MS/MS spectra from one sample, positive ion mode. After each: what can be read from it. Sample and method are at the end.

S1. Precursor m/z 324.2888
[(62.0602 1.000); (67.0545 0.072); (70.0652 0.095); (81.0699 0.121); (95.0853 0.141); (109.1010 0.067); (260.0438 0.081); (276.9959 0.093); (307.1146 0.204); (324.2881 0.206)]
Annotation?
[M+H]+ of NAE 18:2, C20H37NO2 (rule-based lipid annotation). Eluted at 0.8 min.
Annotated peaks: 62.0602 C2H8NO+; 67.0545 C5H7+; 70.0652 C4H8N+; 81.0699 C6H9+; 95.0853 C7H11+; 109.1010 C8H13+; 324.2881 C20H38NO2+ precursor

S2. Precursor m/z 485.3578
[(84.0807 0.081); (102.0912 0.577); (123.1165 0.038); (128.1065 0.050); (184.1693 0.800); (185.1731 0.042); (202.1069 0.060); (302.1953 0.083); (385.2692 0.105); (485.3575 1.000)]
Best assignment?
Likely formula C26H48N2O6 ([M+H]+, ion C26H49N2O6+). Likely class: Piperidines. Estimated probability 0.98. Eluted at 0.9 min.
Chance of each structure for C26H48N2O6 [M+H]+: CC1(C)CC(OC(=O)CCC(=O)OC2CC(C)(C)N(CCO)C(C)(C)C2)CC(C)(C)N1CCO, p=0.49; CCON1C(C)(C)CC(OC(=O)CCC(=O)OC2CC(C)(C)N(OCC)C(C)(C)C2)CC1(C)C, p=0.05; none of these, p=0.46
Annotated peaks: 84.0807 C5H10N+; 102.0912 C5H12NO+; 123.1165 C9H15+; 128.1065 C7H14NO+; 184.1693 C11H22NO+; 202.1069 C9H16NO4+; 302.1953 C15H28NO5+; 385.2692 C20H37N2O5+; 485.3575 C26H49N2O6+ precursor

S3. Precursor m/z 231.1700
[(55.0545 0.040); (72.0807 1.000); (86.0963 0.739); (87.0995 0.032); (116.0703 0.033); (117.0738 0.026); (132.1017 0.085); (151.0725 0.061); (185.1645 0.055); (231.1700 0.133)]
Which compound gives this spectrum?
C11H22N2O3, seen as [M+H]+. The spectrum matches ValylIsoleucine, CCC(C)C(NC(=O)C(N)C(C)C)C(=O)O (MSI level 2). Stereochemistry is not determined. (Organic acids and derivatives > Carboxylic acids and derivatives). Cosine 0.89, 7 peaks. Eluted at 0.9 min.
Annotated peaks: 55.0545 C4H7+; 72.0807 C4H10N+; 86.0963 C5H12N+; 116.0703 C5H10NO2+; 132.1017 C6H14NO2+ (loss of C5H9NO); 185.1645 C10H21N2O+ (loss of CH2O2); 231.1700 C11H23N2O3+ precursor

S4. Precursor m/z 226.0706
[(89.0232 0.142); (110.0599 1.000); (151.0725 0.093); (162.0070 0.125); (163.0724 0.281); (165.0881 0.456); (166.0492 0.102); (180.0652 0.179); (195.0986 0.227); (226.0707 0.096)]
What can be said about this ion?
Likely formula C10H11NO5 ([M+H]+, ion C10H12NO5+). Estimated probability 0.98. Eluted at 0.9 min.
Annotated peaks: 89.0232 C3H5O3+; 110.0599 C6H8NO+; 166.0492 C8H8NO3+ (loss of C2H4O2); 180.0652 C9H10NO3+ (loss of CH2O2); 226.0707 C10H12NO5+ precursor

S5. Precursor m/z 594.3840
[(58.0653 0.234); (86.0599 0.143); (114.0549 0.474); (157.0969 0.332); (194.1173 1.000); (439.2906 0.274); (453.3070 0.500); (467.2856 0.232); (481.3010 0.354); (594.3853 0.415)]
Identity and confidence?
Likely formula C30H51N5O7 ([M+H]+, ion C30H52N5O7+). Likely class: Peptidomimetics. Estimated probability 0.99. Eluted at 0.9 min.
Chance of each structure for C30H51N5O7 [M+H]+: Destruxin B, CCC(C)C1N=C(O)C2CCCN2C(=O)C(CC(C)C)OC(=O)CCN=C(O)C(C)N(C)C(=O)C(C(C)C)N(C)C1=O, p=0.10; Bursaphelocide-B, CCC(C)C1N=C(O)C2CCCN2C(=O)C(C(C)CC)OC(=O)CCN=C(O)C(C)N(C)C(=O)C(C(C)C)N(C)C1=O, p=0.05; none of these, p=0.85
Annotated peaks: 58.0653 C3H8N+; 86.0599 C4H8NO+; 114.0549 C5H8NO2+; 157.0969 C7H13N2O2+; 194.1173 C11H16NO2+; 439.2906 C22H39N4O5+; 453.3070 C23H41N4O5+; 467.2856 C23H39N4O6+; 481.3010 C24H41N4O6+; 594.3853 C30H52N5O7+ precursor

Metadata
Organism or sample type: Alternaria
Acquired on: Q Exactive
Study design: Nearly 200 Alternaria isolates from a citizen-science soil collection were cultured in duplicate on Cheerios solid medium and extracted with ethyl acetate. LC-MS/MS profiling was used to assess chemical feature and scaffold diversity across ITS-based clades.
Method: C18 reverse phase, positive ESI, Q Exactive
Time: 3 weeks
Extract: ethyl acetate
Material: fungal culture extract
Project: Chemical and Genetic Fungal Diversity
Keywords: LCMS, ALTERNARIA
Accession: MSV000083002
